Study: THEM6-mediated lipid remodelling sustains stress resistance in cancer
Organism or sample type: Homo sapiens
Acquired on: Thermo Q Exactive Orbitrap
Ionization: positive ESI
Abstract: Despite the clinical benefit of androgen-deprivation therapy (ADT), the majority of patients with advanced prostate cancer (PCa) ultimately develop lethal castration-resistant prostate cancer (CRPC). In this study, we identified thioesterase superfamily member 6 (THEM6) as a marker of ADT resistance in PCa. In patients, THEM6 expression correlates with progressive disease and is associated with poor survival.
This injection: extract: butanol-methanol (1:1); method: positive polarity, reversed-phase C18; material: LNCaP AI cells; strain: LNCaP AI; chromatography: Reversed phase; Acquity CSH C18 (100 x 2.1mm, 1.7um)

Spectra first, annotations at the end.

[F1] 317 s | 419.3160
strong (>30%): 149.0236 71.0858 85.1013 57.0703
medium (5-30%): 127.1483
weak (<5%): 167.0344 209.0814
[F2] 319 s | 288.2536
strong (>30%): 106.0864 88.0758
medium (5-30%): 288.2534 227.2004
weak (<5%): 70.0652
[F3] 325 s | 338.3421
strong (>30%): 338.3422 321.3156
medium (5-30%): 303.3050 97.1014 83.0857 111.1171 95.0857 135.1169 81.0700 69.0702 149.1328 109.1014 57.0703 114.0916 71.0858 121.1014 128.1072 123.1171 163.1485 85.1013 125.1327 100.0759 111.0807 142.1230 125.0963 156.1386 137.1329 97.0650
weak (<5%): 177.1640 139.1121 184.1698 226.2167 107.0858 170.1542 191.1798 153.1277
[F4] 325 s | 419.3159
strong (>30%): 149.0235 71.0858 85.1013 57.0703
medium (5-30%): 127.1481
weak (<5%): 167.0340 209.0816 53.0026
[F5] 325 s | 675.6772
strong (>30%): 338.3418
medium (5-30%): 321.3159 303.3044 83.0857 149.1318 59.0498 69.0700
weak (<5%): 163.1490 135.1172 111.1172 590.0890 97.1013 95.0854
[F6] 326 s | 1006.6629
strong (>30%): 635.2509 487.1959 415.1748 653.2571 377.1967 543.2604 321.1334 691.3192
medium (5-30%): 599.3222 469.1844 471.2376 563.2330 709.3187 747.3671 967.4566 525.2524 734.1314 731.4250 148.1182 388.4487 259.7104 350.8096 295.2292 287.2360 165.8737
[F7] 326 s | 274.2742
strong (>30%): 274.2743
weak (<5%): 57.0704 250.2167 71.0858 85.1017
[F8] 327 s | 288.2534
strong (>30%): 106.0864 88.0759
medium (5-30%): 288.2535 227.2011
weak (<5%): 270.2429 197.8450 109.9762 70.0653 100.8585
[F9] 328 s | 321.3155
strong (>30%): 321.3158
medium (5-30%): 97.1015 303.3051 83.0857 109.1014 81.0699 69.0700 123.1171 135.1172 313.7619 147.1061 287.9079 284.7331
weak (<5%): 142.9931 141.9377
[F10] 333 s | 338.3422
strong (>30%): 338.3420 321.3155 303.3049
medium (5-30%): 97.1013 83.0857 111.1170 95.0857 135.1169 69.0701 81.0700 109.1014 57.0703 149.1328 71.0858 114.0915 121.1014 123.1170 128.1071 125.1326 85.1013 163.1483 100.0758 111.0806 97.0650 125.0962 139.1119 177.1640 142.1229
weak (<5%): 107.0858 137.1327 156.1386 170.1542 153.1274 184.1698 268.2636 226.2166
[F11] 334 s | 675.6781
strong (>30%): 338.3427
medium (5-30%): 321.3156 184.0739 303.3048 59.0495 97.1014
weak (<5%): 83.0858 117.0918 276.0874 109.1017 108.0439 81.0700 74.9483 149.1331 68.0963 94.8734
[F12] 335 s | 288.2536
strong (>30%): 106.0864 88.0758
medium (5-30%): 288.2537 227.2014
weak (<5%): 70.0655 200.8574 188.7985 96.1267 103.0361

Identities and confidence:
F1 (419.3160): Level 4: C26H43O4+.
Peaks:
- 57.0703: C4H9+
- 71.0858: C5H11+
- 85.1013: C6H13+
- 127.1483: C9H19+
- 149.0236: C8H5O3+
F2 (288.2536): Lauryl diethanolamide, CCCCCCCCCCCC(=O)N(CCO)CCO or a close isomer (C16H33NO3, [M+H]+). Class: Fatty Acyls. Estimated probability 0.99.
Ranked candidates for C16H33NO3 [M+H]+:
- Lauryl diethanolamide, CCCCCCCCCCCC(=O)N(CCO)CCO (0.16)
- something else (0.84)
Peaks:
- 88.0758: C4H10NO+
- 106.0864: C4H12NO2+
- 227.2004: C14H27O2+ (C2H7NO lost)
- 288.2534: C16H34NO3+ (precursor)
F3 (338.3421): FA 22:1 amide, C22H43NO, [M+H]+ (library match). Class: fatty acid amide.
Peaks:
- 57.0703: C4H9+
- 69.0702: C5H9+
- 71.0858: C5H11+
- 81.0700: C6H9+
- 83.0857: C6H11+
- 85.1013: C6H13+
- 95.0857: C7H11+
- 97.0650: C6H9O+
- 97.1014: C7H13+
- 100.0759: C5H10NO+
- 107.0858: C8H11+
- 109.1014: C8H13+
- 111.0807: C7H11O+
- 111.1171: C8H15+
- 114.0916: C6H12NO+
- 121.1014: C9H13+
- 123.1171: C9H15+
- 125.0963: C8H13O+
- 125.1327: C9H17+
- 128.1072: C7H14NO+
- 135.1169: C10H15+
- 137.1329: C10H17+
- 139.1121: C9H15O+
- 142.1230: C8H16NO+
- 149.1328: C11H17+
- 156.1386: C9H18NO+
- 163.1485: C12H19+
- 170.1542: C10H20NO+
- 177.1640: C13H21+
- 184.1698: C11H22NO+
- 226.2167: C14H28NO+
- 303.3050: C22H39+ (H2O + NH3 lost)
- 321.3156: C22H41O+ (NH3 lost)
- 338.3422: C22H44NO+ (precursor)
F4 (419.3159): The ion is best explained as C26H43O4+.
Peaks:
- 57.0703: C4H9+
- 71.0858: C5H11+
- 85.1013: C6H13+
- 127.1481: C9H19+
- 149.0235: C8H5O3+
- 167.0340: C8H7O4+
F5 (675.6772): Composition C44H87N2O2+; not identified further.
Peaks:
- 59.0498: C3H7O+
- 69.0700: C5H9+
- 83.0857: C6H11+
- 111.1172: C8H15+
- 135.1172: C10H15+
- 149.1318: C11H17+
- 163.1490: C12H19+
- 303.3044: C22H39+
- 321.3159: C22H41O+
- 338.3418: C22H44NO+
F6 (1006.6629): Unassigned.
F7 (274.2742): Composition C16H36NO2+; not identified further. Estimated probability 0.99.
Peaks:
- 57.0704: C4H9+
- 71.0858: C5H11+
- 85.1017: C6H13+
- 274.2743: C16H36NO2+ (precursor)
F8 (288.2534): Neutral formula C16H33NO3 ([M+H]+); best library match Lauryl diethanolamide, SMILES CCCCCCCCCCCC(=O)N(CCO)CCO. Chain isomers are possible. Class: Lipids and lipid-like molecules / Fatty Acyls.
Peaks:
- 70.0653: C4H8N+
- 88.0759: C4H10NO+
- 106.0864: C4H12NO2+
- 227.2011: C14H27O2+ (C2H7NO lost)
- 270.2429: C16H32NO2+ (H2O lost)
- 288.2535: C16H34NO3+ (precursor)
F9 (321.3155): Composition C22H41O+; not identified further. Estimated probability 0.99.
Peaks:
- 69.0700: C5H9+
- 81.0699: C6H9+
- 83.0857: C6H11+
- 97.1015: C7H13+
- 109.1014: C8H13+
- 123.1171: C9H15+
- 135.1172: C10H15+
- 303.3051: C22H39+ (H2O lost)
- 321.3158: C22H41O+ (precursor)
F10 (338.3422): C22H43NO, seen as [M+H]+: FA 22:1 amide. Class: fatty acid amide.
Peaks:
- 57.0703: C4H9+
- 69.0701: C5H9+
- 71.0858: C5H11+
- 81.0700: C6H9+
- 83.0857: C6H11+
- 85.1013: C6H13+
- 95.0857: C7H11+
- 97.0650: C6H9O+
- 97.1013: C7H13+
- 100.0758: C5H10NO+
- 107.0858: C8H11+
- 109.1014: C8H13+
- 111.0806: C7H11O+
- 111.1170: C8H15+
- 114.0915: C6H12NO+
- 121.1014: C9H13+
- 123.1170: C9H15+
- 125.0962: C8H13O+
- 125.1326: C9H17+
- 128.1071: C7H14NO+
- 135.1169: C10H15+
- 137.1327: C10H17+
- 139.1119: C9H15O+
- 142.1229: C8H16NO+
- 149.1328: C11H17+
- 156.1386: C9H18NO+
- 163.1483: C12H19+
- 170.1542: C10H20NO+
- 177.1640: C13H21+
- 184.1698: C11H22NO+
- 226.2166: C14H28NO+
- 303.3049: C22H39+ (H2O + NH3 lost)
- 321.3155: C22H41O+ (NH3 lost)
- 338.3420: C22H44NO+ (precursor)
F11 (675.6781): Composition C44H87N2O2+; not identified further.
Peaks:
- 59.0495: C3H7O+
- 83.0858: C6H11+
- 97.1014: C7H13+
- 303.3048: C22H39+
- 321.3156: C22H41O+
- 338.3427: C22H44NO+
F12 (288.2536): Lauryl diethanolamide, CCCCCCCCCCCC(=O)N(CCO)CCO or a close isomer (C16H33NO3, [M+H]+). Class: Fatty Acyls.
Ranked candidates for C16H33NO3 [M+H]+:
- Lauryl diethanolamide, CCCCCCCCCCCC(=O)N(CCO)CCO (0.16)
- something else (0.84)
Peaks:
- 88.0758: C4H10NO+
- 106.0864: C4H12NO2+
- 227.2014: C14H27O2+ (C2H7NO lost)
- 288.2537: C16H34NO3+ (precursor)
